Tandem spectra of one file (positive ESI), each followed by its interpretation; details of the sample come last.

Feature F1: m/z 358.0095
102.048,0.09 / 103.054,0.25 / 115.053,0.17 / 128.061,0.24 / 129.059,0.13 / 130.065,0.60 / 131.049,0.29 / 131.073,0.39 / 131.847,0.09 / 132.057,0.51 <C6H11ClN+> / 133.070,0.16 / 135.042,0.08 <C8H7O2+> / 142.064,0.19 / 150.029,0.15 / 162.023,0.11 / 163.032,0.16 / 170.059,1.00 / 171.065,0.13 <C8H11O4+> / 177.034,0.19 <C10H6FO2+> / 188.030,0.10 <C8H11ClNS+> / 206.036,0.91 <C8H10ClFNO2+> / 208.032,0.37 <C11H8ClFN+> / 210.058,0.36 / 230.065,0.09 <C10H13FNO2S+> / 241.005,0.97 / 242.012,0.17 / 243.002,0.31 / 284.015,0.09 <C9H12ClFNO4S+ (C3H3Cl lost)>
Assignment: [M+H]+ of C12H14Cl2FNO4S: Florfenicol, CS(=O)(=O)c1ccc(C(O)C(CF)NC(=O)C(Cl)Cl)cc1. Likely class: Benzene and substituted derivatives. Elutes at 214 s.
Candidates for C12H14Cl2FNO4S [M+H]+, with the chance of each: Florfenicol, CS(=O)(=O)c1ccc(C(O)C(CF)NC(=O)C(Cl)Cl)cc1, p=1.00 | other, p=0.00

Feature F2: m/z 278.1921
91.052,0.15 <C7H7+> / 97.871,0.08 / 115.054,0.15 <C9H7+> / 117.069,0.29 <C9H9+> / 128.065,0.12 / 131.087,0.13 <C10H11+> / 138.963,0.09 / 141.074,0.13 / 144.111,0.11 / 162.941,0.08 / 174.227,0.08 / 178.078,0.30 / 182.983,0.07 / 189.069,0.08 / 190.077,0.08 / 191.087,1.00 <C15H11+ (C5H13N lost)> / 191.113,0.08 / 192.089,0.25 / 202.079,0.26 / 203.085,0.20 / 204.094,0.20 / 205.095,0.09 / 219.119,0.36 <C17H15+ (C3H9N lost)> / 220.121,0.16 / 222.079,0.08 / 234.955,0.13 / 250.157,0.16 <C18H20N+ (C2H4 lost)> / 250.186,0.08
Assignment: The ion is C20H24N+. Elutes at 219 s.

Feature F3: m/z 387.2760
178.120,0.17 <C9H17NNaO+> / 205.131,1.00 / 206.133,0.13
Assignment: The ion is C20H36N4NaO2+. Elutes at 225 s.

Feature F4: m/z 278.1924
87.952,0.10 / 115.054,0.17 <C9H7+> / 117.067,0.24 / 127.048,0.09 / 127.071,0.10 / 129.068,0.15 <C10H9+> / 131.085,0.10 <C10H11+> / 141.069,0.23 <C11H9+> / 143.087,0.10 <C11H11+> / 144.102,0.10 / 147.079,0.09 / 166.168,0.09 / 169.100,0.27 <C13H13+> / 178.078,0.47 / 179.081,0.19 / 183.004,0.10 / 190.082,0.09 / 191.054,0.10 / 191.085,1.00 <C15H11+ (C5H13N lost)> / 193.102,0.23 <C15H13+ (C5H11N lost)> / 203.082,0.14 / 204.091,0.33 / 217.096,0.12 / 219.117,0.87 <C17H15+ (C3H9N lost)> / 220.120,0.17 / 250.159,0.35 <C18H20N+ (C2H4 lost)> / 251.151,0.12 / 278.189,0.18 <precursor>
Assignment: The ion is C20H24N+. Elutes at 227 s.

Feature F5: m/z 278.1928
115.053,0.10 <C9H7+> / 117.071,0.30 <C9H9+> / 118.071,0.04 / 129.071,0.07 <C10H9+> / 131.085,0.11 <C10H11+> / 141.069,0.10 <C11H9+> / 142.077,0.04 / 144.101,0.04 / 154.076,0.08 / 169.101,0.06 <C13H13+> / 178.078,0.53 / 179.084,0.16 / 190.079,0.06 / 191.086,1.00 <C15H11+ (C5H13N lost)> / 192.089,0.18 / 193.100,0.06 <C15H13+ (C5H11N lost)> / 203.084,0.13 / 204.092,0.22 / 205.099,0.10 <C16H13+ (C4H11N lost)> / 218.106,0.06 / 219.116,0.39 <C17H15+ (C3H9N lost)> / 220.119,0.06 / 250.158,0.17 <C18H20N+ (C2H4 lost)> / 278.190,0.07 <precursor>
Assignment: The ion is C20H24N+. Elutes at 235 s.

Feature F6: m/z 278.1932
91.055,0.05 <C7H7+> / 115.056,0.11 <C9H7+> / 117.070,0.25 <C9H9+> / 118.073,0.07 / 128.063,0.12 / 129.069,0.05 <C10H9+> / 131.086,0.14 <C10H11+> / 132.082,0.04 <C9H10N+> / 141.069,0.19 <C11H9+> / 144.102,0.09 / 154.078,0.08 / 165.073,0.06 / 169.102,0.06 <C13H13+> / 178.078,0.46 / 179.083,0.09 / 189.072,0.05 / 190.078,0.10 / 191.085,1.00 <C15H11+ (C5H13N lost)> / 192.087,0.28 / 193.098,0.12 <C15H13+ (C5H11N lost)> / 202.076,0.05 / 203.084,0.16 / 204.093,0.43 / 205.099,0.16 <C16H13+ (C4H11N lost)> / 219.117,0.49 <C17H15+ (C3H9N lost)> / 220.121,0.09 / 250.158,0.28 <C18H20N+ (C2H4 lost)> / 251.162,0.05
Assignment: The ion is C20H24N+. Elutes at 236 s.

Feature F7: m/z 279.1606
101.949,0.05 / 103.055,0.09 <C8H7+> / 104.038,0.06 / 108.084,0.06 / 121.029,0.24 <C7H5O2+> / 121.144,0.09 / 123.016,0.06 / 123.115,0.05 <C9H15+> / 124.986,0.05 / 131.975,0.06 / 132.080,0.05 / 149.024,1.00 <C8H5O3+> / 149.092,0.06 / 150.026,0.22 / 163.017,0.06 / 164.068,0.08 / 172.066,0.08 / 178.086,0.05 / 178.980,0.06 / 191.094,0.06 / 201.039,0.06 / 212.872,0.06 / 218.937,0.07 / 236.118,0.05 / 251.141,0.06 / 252.173,0.06 / 253.087,0.05 / 277.067,0.05
Assignment: The ion is C16H23O4+. Likely class: Benzene and substituted derivatives. Elutes at 370 s.
Candidates for C16H22O4 [M+H]+, with the chance of each: Dibutyl phthalate, CCCCOC(=O)c1ccccc1C(=O)OCCCC, p=0.32 | Diisobutyl phthalate, CC(C)COC(=O)c1ccccc1C(=O)OCC(C)C, p=0.05 | other, p=0.63

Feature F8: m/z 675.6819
95.086,0.05 <C7H11+> / 97.102,0.08 <C7H13+> / 107.086,0.05 <C8H11+> / 109.101,0.09 <C8H13+> / 111.116,0.12 <C8H15+> / 114.090,0.11 <C6H12NO+> / 121.100,0.10 <C9H13+> / 125.097,0.05 <C8H13O+> / 128.107,0.07 <C7H14NO+> / 135.116,0.15 <C10H15+> / 137.134,0.05 <C10H17+> / 139.113,0.07 <C9H15O+> / 142.121,0.07 <C8H16NO+> / 149.132,0.11 <C11H17+> / 151.148,0.05 <C11H19+> / 156.137,0.06 <C9H18NO+> / 163.148,0.08 <C12H19+> / 167.144,0.11 <C11H19O+> / 170.154,0.06 <C10H20NO+> / 184.169,0.10 <C11H22NO+> / 212.201,0.06 <C13H26NO+> / 240.230,0.06 <C15H30NO+> / 303.302,0.28 / 321.314,0.37 <C22H41O+> / 322.318,0.08 / 338.340,1.00 <C22H44NO+> / 339.345,0.46 / 340.347,0.07
Assignment: The ion is C44H87N2O2+. Likely class: Fatty Acyls. Elutes at 492 s.

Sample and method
Mass spectrometer: maXis
Sample metadata: run type: standard; extract: methanol; dose: 10 µM
Data set: NIH Pharmacologically Active Library
